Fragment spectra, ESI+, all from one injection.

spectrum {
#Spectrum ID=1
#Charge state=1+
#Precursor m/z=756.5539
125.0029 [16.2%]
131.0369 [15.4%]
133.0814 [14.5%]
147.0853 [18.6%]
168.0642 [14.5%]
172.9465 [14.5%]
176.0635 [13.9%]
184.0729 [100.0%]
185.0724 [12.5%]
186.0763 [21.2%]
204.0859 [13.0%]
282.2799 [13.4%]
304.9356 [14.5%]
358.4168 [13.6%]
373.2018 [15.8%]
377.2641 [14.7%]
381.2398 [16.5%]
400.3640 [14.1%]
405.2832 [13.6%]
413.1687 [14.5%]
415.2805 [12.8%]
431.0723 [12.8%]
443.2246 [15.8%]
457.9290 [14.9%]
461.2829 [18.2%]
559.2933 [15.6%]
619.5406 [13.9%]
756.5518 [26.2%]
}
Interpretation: PC 34:3, C42H78NO8P, [M+H]+; phosphatidylcholine by its class-specific fragments. Sum composition; the individual chains are not resolved. tR 475 s.
Peaks: m/z 756.5518 precursor; m/z 619.5406 C36H76O5P+; m/z 415.2805 C19H44O7P+; m/z 373.2018 C22H29O5+; m/z 282.2799 C18H36NO+; m/z 204.0859 C8H14NO5+; m/z 168.0642 C8H10NO3+; m/z 131.0369 C8H5NO+•

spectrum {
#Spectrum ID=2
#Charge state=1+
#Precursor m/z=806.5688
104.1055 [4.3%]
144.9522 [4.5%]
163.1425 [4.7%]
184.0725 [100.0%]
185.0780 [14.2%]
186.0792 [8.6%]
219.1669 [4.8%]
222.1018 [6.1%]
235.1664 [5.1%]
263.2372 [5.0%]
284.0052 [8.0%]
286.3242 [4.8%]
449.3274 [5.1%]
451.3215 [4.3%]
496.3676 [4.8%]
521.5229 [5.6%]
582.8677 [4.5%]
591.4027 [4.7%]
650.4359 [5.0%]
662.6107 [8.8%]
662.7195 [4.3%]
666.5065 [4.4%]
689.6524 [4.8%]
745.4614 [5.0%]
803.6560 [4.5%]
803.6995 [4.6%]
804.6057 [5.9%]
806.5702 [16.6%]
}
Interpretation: Level 3: PC 38:6 | C46H80NO8P | [M+H]+. Only the total of carbons and double bonds is known. tR 539 s.
Peaks: m/z 806.5702 precursor; m/z 591.4027 C31H60O8P+; m/z 451.3215 C30H43O3+; m/z 449.3274 C27H45O5+; m/z 263.2372 C18H31O+

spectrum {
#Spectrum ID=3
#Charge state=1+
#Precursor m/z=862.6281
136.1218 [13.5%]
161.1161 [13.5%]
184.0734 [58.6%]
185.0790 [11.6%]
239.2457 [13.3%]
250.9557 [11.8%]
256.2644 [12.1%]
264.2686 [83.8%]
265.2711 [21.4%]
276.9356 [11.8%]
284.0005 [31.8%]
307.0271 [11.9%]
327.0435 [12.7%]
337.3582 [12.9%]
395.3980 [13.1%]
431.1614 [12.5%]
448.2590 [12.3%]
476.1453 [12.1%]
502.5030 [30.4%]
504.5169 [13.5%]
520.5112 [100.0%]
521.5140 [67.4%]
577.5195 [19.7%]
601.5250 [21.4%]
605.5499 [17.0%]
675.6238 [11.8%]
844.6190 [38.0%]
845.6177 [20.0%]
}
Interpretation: PC 42:6, C50H88NO8P, [M+H]+; phosphatidylcholine by its class-specific fragments. Only the total of carbons and double bonds is known. tR 635 s.
Peaks: m/z 844.6190 C50H87NO7P+; m/z 605.5499 C39H73O4+; m/z 577.5195 C37H69O4+; m/z 520.5112 C34H66NO2+; m/z 448.2590 C25H39NO4P+; m/z 264.2686 C18H34N+; m/z 256.2644 C16H34NO+; m/z 161.1161 C8H17O3+

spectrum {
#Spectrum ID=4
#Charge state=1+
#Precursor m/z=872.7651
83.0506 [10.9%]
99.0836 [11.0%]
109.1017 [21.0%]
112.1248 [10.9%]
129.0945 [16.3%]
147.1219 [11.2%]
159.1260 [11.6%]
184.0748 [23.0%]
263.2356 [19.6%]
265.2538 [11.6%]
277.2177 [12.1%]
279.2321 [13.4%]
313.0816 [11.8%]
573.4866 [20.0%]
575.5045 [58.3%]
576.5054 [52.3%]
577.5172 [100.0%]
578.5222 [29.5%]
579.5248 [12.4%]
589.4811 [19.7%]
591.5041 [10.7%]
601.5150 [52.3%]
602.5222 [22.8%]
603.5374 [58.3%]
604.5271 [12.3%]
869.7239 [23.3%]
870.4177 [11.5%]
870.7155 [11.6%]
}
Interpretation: [M+NH4]+ of TG 52:4, C55H98O6 (rule-based lipid annotation). Sum composition; the individual chains are not resolved. tR 730 s.
Peaks: m/z 604.5271 C38H70NO4+; m/z 603.5374 C39H71O4+; m/z 602.5222 C39H70O4+•; m/z 601.5150 C39H69O4+; m/z 589.4811 C37H65O5+; m/z 577.5172 C37H69O4+; m/z 575.5045 C37H67O4+; m/z 573.4866 C37H65O4+; m/z 279.2321 C18H31O2+; m/z 277.2177 C18H29O2+; m/z 265.2538 C18H33O+; m/z 263.2356 C18H31O+; m/z 109.1017 C8H13+

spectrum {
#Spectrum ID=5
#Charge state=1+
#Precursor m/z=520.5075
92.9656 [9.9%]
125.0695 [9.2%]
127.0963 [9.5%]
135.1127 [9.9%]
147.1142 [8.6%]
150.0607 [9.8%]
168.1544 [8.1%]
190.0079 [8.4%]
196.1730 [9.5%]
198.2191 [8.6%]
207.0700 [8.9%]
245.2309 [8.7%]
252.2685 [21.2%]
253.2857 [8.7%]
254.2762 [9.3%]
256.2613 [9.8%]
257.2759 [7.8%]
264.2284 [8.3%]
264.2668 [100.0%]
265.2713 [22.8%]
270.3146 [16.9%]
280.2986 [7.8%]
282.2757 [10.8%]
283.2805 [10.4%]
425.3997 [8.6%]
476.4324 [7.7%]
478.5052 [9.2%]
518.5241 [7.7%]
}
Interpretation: Composition C34H66NO2+; not identified further. Class: Sphingolipids. Estimated probability 0.98. tR 776 s.
Peaks: m/z 280.2986 C19H38N+; m/z 270.3146 C18H40N+; m/z 264.2668 C18H34N+; m/z 252.2685 C17H34N+

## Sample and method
Source given for the study: Pseudomonas aeruginosa group
Acquired on: maXis
Setting: pH 6
Material: sputum culture in artificial CF medium
Dataset: WinCF pH Experiments
MassIVE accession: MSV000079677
